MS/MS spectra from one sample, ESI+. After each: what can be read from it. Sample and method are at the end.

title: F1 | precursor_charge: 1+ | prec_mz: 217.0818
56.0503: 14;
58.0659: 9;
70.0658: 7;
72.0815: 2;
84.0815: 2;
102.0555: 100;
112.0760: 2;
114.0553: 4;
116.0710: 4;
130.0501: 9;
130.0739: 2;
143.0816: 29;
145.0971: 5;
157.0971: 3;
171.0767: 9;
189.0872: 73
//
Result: Fragment formulas: 189.0872 C7H13N2O4+, 143.0816 C6H11N2O2+, 102.0555 C4H8NO2+. Likely formula C8H12N2O5 ([M+H]+, ion C8H13N2O5+). Class: Carboxylic acids and derivatives. Retention time: 0.5 min.
Possible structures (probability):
2-[4-(carboxymethyl)-3-oxopiperazin-1-yl]acetic acid, O=C(O)CN1CCN(CC(=O)O)C(=O)C1 as [M+H]+, p=29%
Ethylenediaminetriacetic acid, O=C(O)CNCCN(CC(=O)O)CC(=O)O as [M+H-H2O]+, p=18%
not listed, p=53%

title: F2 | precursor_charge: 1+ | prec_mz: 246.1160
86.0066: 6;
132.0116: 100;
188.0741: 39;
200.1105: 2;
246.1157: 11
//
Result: Peaks explained: 188.0741 C8H14NO2S+, 132.0116 C4H6NO2S+, 86.0066 C3H4NS+. Likely formula C11H19NO3S ([M+H]+, ion C11H20NO3S+). Class: Carboxylic acids and derivatives. Retention time: 1.0 min.

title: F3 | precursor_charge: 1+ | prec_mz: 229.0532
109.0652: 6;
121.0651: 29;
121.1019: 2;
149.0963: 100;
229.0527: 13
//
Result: Ion C10H13O4S+; neutral C10H12O4S, RDBE 5; structure open. Retention time: 2.6 min.

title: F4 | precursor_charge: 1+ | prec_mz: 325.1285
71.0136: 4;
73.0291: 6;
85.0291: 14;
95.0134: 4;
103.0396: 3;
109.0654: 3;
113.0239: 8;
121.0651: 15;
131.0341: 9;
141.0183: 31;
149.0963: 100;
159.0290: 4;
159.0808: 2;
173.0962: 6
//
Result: The ion is C16H21O7+. Class: Organooxygen compounds. Retention time: 2.7 min.

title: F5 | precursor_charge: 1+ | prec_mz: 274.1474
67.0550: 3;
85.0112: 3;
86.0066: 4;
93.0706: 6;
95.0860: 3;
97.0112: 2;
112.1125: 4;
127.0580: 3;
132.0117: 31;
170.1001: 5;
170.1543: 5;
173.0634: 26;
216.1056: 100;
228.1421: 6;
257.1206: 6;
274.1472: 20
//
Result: Likely formula C13H23NO3S ([M+H]+, ion C13H24NO3S+). Class: Carboxylic acids and derivatives. Retention time: 3.2 min.

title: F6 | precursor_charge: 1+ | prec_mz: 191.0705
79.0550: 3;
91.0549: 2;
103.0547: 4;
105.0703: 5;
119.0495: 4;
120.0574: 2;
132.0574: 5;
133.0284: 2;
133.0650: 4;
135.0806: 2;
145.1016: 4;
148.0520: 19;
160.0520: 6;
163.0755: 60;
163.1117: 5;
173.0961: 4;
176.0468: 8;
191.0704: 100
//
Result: Neutral formula C11H12O4 ([M+H-H2O]+); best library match 3,4-Dimethoxycinnamic acid, SMILES C(=CC(=O)O)c1ccc(OC)c(OC)c1. (Cinnamic acids and derivatives). Retention time: 3.5 min.

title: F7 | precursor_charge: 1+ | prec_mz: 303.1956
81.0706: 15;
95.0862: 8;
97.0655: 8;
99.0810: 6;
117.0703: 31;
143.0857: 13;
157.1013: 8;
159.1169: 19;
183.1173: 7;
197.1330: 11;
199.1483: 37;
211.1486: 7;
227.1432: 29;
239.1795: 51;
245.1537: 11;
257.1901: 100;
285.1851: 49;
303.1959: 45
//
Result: Fragment formulas: 285.1851 C19H25O2+, 257.1901 C18H25O+, 239.1795 C18H23+, 227.1432 C16H19O+, 199.1483 C15H19+, 117.0703 C9H9+. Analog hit: Damsin | C=C1C(=O)OC2C1CCC(C)C1CCC(=O)C12C | [M+H]+ | delta +54.0470 | +C4H6. That gives C19H26O3 ([M+H]+). Treat the relationship as a lead only. Retention time: 3.6 min.

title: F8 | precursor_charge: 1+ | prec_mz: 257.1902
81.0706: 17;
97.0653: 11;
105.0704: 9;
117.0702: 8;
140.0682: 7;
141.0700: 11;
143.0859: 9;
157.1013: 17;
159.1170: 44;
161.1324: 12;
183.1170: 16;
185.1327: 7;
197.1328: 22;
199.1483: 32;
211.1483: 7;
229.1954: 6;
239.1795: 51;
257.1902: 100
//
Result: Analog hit: Dehydroepiandrosterone | CC12CCC3C(CC=C4CC(O)CCC43C)C1CCC2=O | [M+H-H2O]+ | delta -14.0157 | -CH2. That gives C18H25O+. The scaffold is a hypothesis. Possibly an in-source product of F7. Retention time: 3.6 min.

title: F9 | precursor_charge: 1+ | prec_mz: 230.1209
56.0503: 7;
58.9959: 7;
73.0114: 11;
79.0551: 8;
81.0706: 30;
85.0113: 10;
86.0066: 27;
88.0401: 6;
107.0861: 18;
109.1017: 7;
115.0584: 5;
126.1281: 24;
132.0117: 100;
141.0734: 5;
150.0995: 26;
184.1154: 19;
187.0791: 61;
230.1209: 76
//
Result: The ion is C11H20NO2S+. Class: Carboxylic acids and derivatives. Retention time: 3.7 min.
Possible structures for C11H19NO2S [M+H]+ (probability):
CCCCC=CCC1NC(C(=O)O)CS1 (in silico), p=21%
not listed, p=79%

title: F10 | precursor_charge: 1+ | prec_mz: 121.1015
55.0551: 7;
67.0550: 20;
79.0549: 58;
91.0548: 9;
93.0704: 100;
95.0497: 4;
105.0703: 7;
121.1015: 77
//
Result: The ion is C9H13+. Retention time: 3.7 min.
Possible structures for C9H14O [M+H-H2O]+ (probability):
cyclonona-2,6-dien-1-ol, OC1C=CCCC=CCC1, p=6%
nona-3,5,7-trien-2-ol, CC=CC=CC=CC(C)O, p=3%
not listed, p=91%

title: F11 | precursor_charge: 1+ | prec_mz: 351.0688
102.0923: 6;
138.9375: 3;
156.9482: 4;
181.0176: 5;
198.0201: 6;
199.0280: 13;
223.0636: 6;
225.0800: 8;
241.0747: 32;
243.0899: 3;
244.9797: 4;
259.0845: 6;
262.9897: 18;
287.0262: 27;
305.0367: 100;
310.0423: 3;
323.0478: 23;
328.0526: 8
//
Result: Not annotated. Retention time: 3.8 min.

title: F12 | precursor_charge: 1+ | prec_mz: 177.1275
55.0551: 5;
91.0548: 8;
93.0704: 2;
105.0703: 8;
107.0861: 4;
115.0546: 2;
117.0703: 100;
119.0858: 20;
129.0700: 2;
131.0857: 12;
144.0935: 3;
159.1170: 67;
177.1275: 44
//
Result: The ion is C12H17O+. Retention time: 3.9 min.

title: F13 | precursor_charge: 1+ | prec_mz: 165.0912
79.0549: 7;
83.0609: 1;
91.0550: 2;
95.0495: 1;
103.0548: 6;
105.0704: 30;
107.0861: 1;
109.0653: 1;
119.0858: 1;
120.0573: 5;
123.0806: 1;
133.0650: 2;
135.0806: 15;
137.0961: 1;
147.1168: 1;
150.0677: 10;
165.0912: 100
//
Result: Level 3: related to the [M+H-H2O]+ ion of 1-acetyl-2,4-dimethoxybenzene, COc1ccc(C(C)=O)c(OC)c1, with +H2 (+2.0157 Da). Ion formula C10H13O2+. Suggests two more hydrogens (a reduced form). The link is tentative. Retention time: 3.9 min.

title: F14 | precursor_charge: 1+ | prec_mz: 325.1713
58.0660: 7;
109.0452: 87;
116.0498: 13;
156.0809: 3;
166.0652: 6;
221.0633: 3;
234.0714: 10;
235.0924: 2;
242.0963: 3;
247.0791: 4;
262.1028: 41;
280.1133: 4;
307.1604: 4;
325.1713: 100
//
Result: Characteristic ions: 109.0452 fluorobenzyl. Citalopram, C20H21FN2O, [M+H]+, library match (level 2). SMILES CN(C)CCCC1(c2ccc(F)cc2)OCc2cc(C#N)ccc21. (Benzenoids > Benzene and substituted derivatives). Retention time: 3.9 min.

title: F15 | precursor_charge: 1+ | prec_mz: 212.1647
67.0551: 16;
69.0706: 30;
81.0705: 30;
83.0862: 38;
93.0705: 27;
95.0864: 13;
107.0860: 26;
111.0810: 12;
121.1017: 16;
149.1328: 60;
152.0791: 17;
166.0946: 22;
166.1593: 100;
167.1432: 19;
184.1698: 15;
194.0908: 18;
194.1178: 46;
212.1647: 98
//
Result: The ion is C12H22NO2+. Retention time: 4.0 min.

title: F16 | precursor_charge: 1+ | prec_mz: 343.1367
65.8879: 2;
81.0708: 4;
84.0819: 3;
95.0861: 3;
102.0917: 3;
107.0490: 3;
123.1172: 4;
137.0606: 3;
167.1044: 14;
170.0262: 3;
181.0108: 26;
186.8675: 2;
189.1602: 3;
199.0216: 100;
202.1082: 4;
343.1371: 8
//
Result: Likely formula C14H24O8 ([M+Na]+, ion C14H24NaO8+). Class: Organooxygen compounds. Retention time: 4.0 min.
Possible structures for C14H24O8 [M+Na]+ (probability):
Valproic acid acyl-glucuronide, CCCC(CCC)C(=O)OC1OC(C(=O)O)C(O)C(O)C1O, p=16%
Octanoylglucuronide, CCCCCCCC(=O)OC1OC(C(=O)O)C(O)C(O)C1O, p=4%
CCCCC(CC)C(=O)OC1OC(C(=O)O)C(O)C(O)C1O, p=4%
not listed, p=76%

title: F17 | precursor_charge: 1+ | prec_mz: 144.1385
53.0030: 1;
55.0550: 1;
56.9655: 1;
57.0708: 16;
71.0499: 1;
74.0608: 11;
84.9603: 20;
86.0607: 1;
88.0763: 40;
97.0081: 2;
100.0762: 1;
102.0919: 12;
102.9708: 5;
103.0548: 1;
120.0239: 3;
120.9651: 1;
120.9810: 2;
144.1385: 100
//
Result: Peaks explained: 102.0919 C5H12NO+, 88.0763 C4H10NO+, 57.0708 C4H9+. Likely formula C8H17NO ([M+H]+, ion C8H18NO+). Class: Fatty Acyls. Retention time: 4.1 min.
Possible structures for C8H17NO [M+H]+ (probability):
Octanamide, CCCCCCCC(N)=O, p=50%
4-ethylhexanamide, CCC(CC)CCC(N)=O, p=3%
not listed, p=47%

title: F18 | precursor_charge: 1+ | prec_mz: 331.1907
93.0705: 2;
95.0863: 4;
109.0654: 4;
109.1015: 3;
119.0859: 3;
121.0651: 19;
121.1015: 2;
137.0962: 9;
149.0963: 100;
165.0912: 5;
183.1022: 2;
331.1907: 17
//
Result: Main product ions: 149.0963 C10H13O+, 121.0651 C8H9O+. The ion is C20H27O4+. Retention time: 4.2 min.

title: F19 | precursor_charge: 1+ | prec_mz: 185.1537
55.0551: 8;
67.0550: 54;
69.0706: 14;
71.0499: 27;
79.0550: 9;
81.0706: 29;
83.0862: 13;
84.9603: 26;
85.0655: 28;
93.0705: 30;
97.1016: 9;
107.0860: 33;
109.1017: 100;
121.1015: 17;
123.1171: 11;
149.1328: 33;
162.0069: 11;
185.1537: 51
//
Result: Level 3: related to the [M+H-H2O]+ ion of 3-hydroxy-4-decenoic acid, CCCCCC=CC(O)CC(=O)O, with +CH4 (+16.0313 Da). That gives C11H21O2+. The link is tentative. Retention time: 4.4 min.

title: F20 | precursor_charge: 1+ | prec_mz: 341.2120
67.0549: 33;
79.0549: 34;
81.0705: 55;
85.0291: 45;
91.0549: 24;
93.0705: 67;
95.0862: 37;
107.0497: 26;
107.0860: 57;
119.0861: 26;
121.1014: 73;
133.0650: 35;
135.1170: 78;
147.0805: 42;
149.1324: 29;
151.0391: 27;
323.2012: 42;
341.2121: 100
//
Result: Main product ions: 135.1170 C10H15+, 121.1014 C9H13+, 107.0860 C8H11+, 93.0705 C7H9+. The ion is C22H29O3+. Retention time: 4.6 min.

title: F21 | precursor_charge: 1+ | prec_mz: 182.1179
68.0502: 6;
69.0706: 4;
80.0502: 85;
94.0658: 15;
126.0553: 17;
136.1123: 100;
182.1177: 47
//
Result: Fragment formulas: 136.1123 C9H14N+, 80.0502 C5H6N+. Likely formula C10H15NO2 ([M+H]+, ion C10H16NO2+). Class: Carboxylic acids and derivatives. Retention time: 4.6 min.
Possible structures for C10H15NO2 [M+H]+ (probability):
4-methyl-2-(1h-pyrrol-1-yl)pentanoic acid, CC(C)CC(C(=O)O)n1cccc1, p=24%
3-methyl-2-pyrrol-1-ylpentanoic acid, CCC(C)C(C(=O)O)n1cccc1, p=6%
not listed, p=70%

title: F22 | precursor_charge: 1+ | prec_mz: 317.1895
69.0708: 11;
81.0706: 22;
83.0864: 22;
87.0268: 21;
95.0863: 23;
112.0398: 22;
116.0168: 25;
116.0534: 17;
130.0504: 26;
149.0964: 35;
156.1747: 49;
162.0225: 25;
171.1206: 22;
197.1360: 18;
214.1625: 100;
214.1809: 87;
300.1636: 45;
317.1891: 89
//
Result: Likely formula C15H28N2O3S ([M+H]+, ion C15H29N2O3S+). Class: Carboxylic acids and derivatives. Retention time: 5.3 min.
Possible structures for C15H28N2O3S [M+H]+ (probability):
CCCCCCCCCC1NC(C(=O)NCC(=O)O)CS1 (in silico), p=22%
not listed, p=78%

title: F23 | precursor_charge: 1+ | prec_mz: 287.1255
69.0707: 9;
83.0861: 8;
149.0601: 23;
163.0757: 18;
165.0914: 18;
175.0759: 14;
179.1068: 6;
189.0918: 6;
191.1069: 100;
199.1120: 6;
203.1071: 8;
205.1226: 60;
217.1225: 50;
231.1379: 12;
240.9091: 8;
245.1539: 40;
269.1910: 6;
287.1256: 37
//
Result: The ion is C15H20NaO4+. Another ion of the same compound would help confirm this. Retention time: 5.5 min.

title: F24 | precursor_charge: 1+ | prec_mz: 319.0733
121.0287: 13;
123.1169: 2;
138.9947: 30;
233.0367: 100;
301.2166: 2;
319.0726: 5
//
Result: Best structure, with high confidence: Fenofibric acid, CC(C)(Oc1ccc(C(=O)c2ccc(Cl)cc2)cc1)C(=O)O (C17H15ClO4, [M+H]+). Class: Benzene and substituted derivatives. Retention time: 5.6 min.
Possible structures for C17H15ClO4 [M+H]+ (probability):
Fenofibric acid, CC(C)(Oc1ccc(C(=O)c2ccc(Cl)cc2)cc1)C(=O)O, p=97%
not listed, p=3%

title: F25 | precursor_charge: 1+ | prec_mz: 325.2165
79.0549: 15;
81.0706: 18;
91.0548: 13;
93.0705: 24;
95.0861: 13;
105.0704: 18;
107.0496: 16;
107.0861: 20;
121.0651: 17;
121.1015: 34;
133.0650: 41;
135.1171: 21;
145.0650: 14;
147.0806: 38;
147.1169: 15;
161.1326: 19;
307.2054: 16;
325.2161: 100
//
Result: Fragment formulas: 147.0806 C10H11O+, 135.1171 C10H15+, 133.0650 C9H9O+, 121.1015 C9H13+, 107.0861 C8H11+, 93.0705 C7H9+. The ion is C22H29O2+. Retention time: 6.1 min.

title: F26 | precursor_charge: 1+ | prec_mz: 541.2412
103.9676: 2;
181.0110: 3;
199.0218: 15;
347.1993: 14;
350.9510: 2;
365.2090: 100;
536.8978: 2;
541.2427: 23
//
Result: Likely formula C28H38O9 ([M+Na]+, ion C28H38NaO9+). Retention time: 6.1 min.

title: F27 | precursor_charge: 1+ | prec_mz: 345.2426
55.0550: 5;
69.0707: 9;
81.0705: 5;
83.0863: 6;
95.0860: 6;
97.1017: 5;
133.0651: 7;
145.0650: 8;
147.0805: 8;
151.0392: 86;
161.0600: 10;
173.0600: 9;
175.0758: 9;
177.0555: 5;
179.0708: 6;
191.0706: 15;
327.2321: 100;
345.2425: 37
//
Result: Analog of Ginkgolic acid ii (CCCCCCC=CCCCCCCCCCc1cccc(O)c1C(=O)O); mass difference -30.0470, -C2H6. Likely C22H32O3, observed as [M+H]+. Treat the relationship as a lead only. Retention time: 6.4 min.

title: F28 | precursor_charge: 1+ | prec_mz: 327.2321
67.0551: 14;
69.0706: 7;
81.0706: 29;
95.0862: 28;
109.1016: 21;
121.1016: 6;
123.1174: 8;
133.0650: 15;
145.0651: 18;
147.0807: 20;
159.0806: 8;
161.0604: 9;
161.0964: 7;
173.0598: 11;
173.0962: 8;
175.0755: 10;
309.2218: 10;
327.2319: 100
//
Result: The ion is C22H31O2+. Co-elutes with F27, which gives this ion as a fragment: possibly formed in the source. Retention time: 6.4 min.

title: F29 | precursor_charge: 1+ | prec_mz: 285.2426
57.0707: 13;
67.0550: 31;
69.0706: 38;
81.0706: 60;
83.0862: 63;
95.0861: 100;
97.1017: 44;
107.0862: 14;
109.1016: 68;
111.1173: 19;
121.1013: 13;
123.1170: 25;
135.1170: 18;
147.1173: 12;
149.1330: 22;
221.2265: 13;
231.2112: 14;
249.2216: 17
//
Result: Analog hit: 8-hydroxy-8-(3-octyloxiran-2-yl)octanoic acid | CCCCCCCCC1OC1C(O)CCCCCCC(=O)O | [M+H]+ | delta -30.0106 | -CH2O. So [M+H]+ of C17H32O3. The formula is firmer than the structure. Retention time: 6.6 min.

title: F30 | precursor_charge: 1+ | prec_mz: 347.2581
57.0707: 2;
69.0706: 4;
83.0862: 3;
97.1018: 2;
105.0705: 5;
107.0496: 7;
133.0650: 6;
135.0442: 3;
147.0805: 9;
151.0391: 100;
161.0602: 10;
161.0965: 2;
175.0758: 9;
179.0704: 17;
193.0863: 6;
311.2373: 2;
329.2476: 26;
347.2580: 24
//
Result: The ion is C22H35O3+. Class: Benzene and substituted derivatives. Retention time: 6.7 min.
Possible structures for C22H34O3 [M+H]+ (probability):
Ginkgolic acid, CCCCCCC=CCCCCCCCc1cccc(O)c1C(=O)O, p=30%
not listed, p=70%

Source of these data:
Species: Homo sapiens
MS platform: Q Exactive
Sample: clinical group: healthy; method: C18 reverse phase, positive mode, Q Exactive; extract: methanol-water (4:1); material: blood plasma
Study: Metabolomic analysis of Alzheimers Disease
